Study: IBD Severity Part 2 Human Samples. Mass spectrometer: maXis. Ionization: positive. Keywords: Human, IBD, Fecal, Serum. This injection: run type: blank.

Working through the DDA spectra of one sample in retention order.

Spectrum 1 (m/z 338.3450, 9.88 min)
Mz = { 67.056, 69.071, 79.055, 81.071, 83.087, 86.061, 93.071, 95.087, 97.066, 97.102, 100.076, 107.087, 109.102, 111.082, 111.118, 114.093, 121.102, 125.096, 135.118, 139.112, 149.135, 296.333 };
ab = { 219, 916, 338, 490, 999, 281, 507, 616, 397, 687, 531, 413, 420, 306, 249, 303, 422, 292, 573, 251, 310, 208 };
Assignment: The ion is C22H44NO+. Possibly formed in the source.
Assigned peaks: 69.071 C5H9+; 79.055 C6H7+; 81.071 C6H9+; 83.087 C6H11+; 86.061 C4H8NO+; 93.071 C7H9+; 97.066 C6H9O+; 97.102 C7H13+; 100.076 C5H10NO+; 107.087 C8H11+; 109.102 C8H13+; 111.082 C7H11O+; 111.118 C8H15+; 121.102 C9H13+; 125.096 C8H13O+; 139.112 C9H15O+; 296.333 C20H42N+ loss of C2H2O

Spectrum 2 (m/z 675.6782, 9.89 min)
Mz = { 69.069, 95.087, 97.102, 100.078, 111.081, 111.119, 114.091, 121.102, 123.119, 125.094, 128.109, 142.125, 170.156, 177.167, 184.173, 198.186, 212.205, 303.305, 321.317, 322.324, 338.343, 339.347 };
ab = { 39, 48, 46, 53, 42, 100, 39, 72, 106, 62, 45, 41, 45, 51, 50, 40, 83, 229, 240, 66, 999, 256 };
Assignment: The ion is C44H87N2O2+. Class: Fatty Acyls.
Assigned peaks: 95.087 C7H11+; 97.102 C7H13+; 111.081 C7H11O+; 121.102 C9H13+; 125.094 C8H13O+; 303.305 C22H39+; 321.317 C22H41O+; 338.343 C22H44NO+

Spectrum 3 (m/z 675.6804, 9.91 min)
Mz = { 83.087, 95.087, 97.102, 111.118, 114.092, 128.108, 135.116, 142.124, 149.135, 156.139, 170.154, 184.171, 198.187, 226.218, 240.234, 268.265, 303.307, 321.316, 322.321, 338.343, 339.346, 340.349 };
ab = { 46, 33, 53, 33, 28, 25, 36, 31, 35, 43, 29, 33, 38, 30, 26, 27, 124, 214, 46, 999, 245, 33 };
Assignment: The ion is C44H87N2O2+.
Assigned peaks: 97.102 C7H13+; 156.139 C9H18NO+; 321.316 C22H41O+; 338.343 C22H44NO+

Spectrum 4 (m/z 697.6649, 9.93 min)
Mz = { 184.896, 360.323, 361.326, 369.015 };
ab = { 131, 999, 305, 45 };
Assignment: The ion is C44H86N2NaO2+. This ion alone may not settle the call.

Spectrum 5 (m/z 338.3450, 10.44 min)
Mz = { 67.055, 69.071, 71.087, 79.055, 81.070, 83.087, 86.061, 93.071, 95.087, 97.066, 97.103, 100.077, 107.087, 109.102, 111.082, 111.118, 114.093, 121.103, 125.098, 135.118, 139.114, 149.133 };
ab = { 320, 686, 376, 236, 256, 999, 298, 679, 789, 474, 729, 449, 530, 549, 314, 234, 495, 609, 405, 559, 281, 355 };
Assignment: C22H44NO+; most likely C22H43NO as [M+H]+. No structure assigned.
Assigned peaks: 67.055 C5H7+; 69.071 C5H9+; 79.055 C6H7+; 81.070 C6H9+; 83.087 C6H11+; 86.061 C4H8NO+; 93.071 C7H9+; 95.087 C7H11+; 97.066 C6H9O+; 107.087 C8H11+; 109.102 C8H13+; 135.118 C10H15+; 149.133 C11H17+
